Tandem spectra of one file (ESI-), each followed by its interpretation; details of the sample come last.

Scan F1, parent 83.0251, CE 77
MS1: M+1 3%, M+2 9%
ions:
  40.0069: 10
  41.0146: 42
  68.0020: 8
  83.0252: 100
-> Ion C3H3N2O-, likely [M-H]- of C3H4N2O; structure open. It comes off at 15.0 min.
Possible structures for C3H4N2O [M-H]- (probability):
  N-cyanoacetamide, CC(=O)NC#N, p=0.43
  not listed, p=0.57
Peaks:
  68.0020 = C2N2O-•
  83.0252 = C3H3N2O- (precursor)

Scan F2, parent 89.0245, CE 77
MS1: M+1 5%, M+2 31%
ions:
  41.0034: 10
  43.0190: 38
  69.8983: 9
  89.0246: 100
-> Ion formula C3H5O3-; adduct and structure open. It comes off at 15.1 min.
Peaks:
  41.0034 = C2HO- (loss of CH4O2)
  43.0190 = C2H3O- (loss of CH2O2)
  89.0246 = C3H5O3- (precursor)

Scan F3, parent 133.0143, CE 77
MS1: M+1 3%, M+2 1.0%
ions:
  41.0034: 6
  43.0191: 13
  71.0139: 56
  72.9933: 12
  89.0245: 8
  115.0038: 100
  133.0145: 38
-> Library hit: Malic acid; C4H6O5; [M-H]-; O=C(O)CC(O)C(=O)O. Belongs to Organic acids and derivatives > Hydroxy acids and derivatives. It comes off at 15.1 min.
Peaks:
  41.0034 = C2HO- (loss of C2H4O4)
  43.0191 = C2H3O- (loss of C2H2O4)
  71.0139 = C3H3O2- (loss of CH2O3)
  72.9933 = C2HO3- (loss of C2H4O2)
  89.0245 = C3H5O3- (loss of CO2)
  115.0038 = C4H3O4- (loss of H2O)
  133.0145 = C4H5O5- (precursor)

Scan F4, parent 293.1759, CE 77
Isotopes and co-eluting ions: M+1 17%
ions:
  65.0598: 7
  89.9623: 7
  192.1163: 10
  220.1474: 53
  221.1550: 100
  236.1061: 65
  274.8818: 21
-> Precursor ion composition C17H25O4-; no structure assigned. It comes off at 15.1 min.
Peaks:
  192.1163 = C12H16O2-•
  220.1474 = C14H20O2-•
  221.1550 = C14H21O2- (loss of C3H4O2)
  236.1061 = C13H16O4-•

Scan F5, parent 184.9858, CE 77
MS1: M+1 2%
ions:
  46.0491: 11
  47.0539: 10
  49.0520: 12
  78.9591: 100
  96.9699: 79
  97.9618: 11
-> Ion C3H6O7P-, likely [M-H]- of C3H7O7P; structure open. It comes off at 15.1 min.
Possible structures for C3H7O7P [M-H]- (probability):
  3-phosphoglyceric acid, O=C(O)C(O)COP(=O)(O)O, p=0.08
  2-phosphoglyceric acid, O=C(O)C(CO)OP(=O)(O)O, p=0.08
  not listed, p=0.84
Peaks:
  78.9591 = O3P-
  96.9699 = H2O4P- (loss of C3H4O3)

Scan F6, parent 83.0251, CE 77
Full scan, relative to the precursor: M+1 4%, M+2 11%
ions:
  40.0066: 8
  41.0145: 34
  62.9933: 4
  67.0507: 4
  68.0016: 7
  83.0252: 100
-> Ion C3H3N2O-, likely [M-H]- of C3H4N2O; structure open. It comes off at 15.1 min.
Possible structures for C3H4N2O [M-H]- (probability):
  N-cyanoacetamide, CC(=O)NC#N, p=0.43
  not listed, p=0.57
Peaks:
  68.0016 = C2N2O-•
  83.0252 = C3H3N2O- (precursor)

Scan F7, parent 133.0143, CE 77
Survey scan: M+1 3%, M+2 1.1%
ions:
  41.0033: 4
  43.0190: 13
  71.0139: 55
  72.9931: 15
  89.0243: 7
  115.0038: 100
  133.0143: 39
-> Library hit: Malic acid; C4H6O5; [M-H]-; O=C(O)CC(O)C(=O)O. (Organic acids and derivatives > Hydroxy acids and derivatives). It comes off at 15.1 min.
Peaks:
  41.0033 = C2HO- (loss of C2H4O4)
  43.0190 = C2H3O- (loss of C2H2O4)
  71.0139 = C3H3O2- (loss of CH2O3)
  72.9931 = C2HO3- (loss of C2H4O2)
  89.0243 = C3H5O3- (loss of CO2)
  115.0038 = C4H3O4- (loss of H2O)
  133.0143 = C4H5O5- (precursor)

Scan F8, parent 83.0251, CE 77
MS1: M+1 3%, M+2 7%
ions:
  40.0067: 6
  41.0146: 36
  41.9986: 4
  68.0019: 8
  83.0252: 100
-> Ion C3H3N2O-, likely [M-H]- of C3H4N2O; structure open. It comes off at 15.2 min.
Possible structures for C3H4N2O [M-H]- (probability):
  N-cyanoacetamide, CC(=O)NC#N, p=0.43
  not listed, p=0.57
Peaks:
  41.9986 = CNO- (loss of C2H3N)
  68.0019 = C2N2O-•
  83.0252 = C3H3N2O- (precursor)

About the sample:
Sample origin: Escherichia coli
Mass spectrometer: Thermo Orbitrap Exploris 240
This injection: material: bacterial cell pellet; strain: clinical isolate; dose: 4x MIC; time: 0 h
Project: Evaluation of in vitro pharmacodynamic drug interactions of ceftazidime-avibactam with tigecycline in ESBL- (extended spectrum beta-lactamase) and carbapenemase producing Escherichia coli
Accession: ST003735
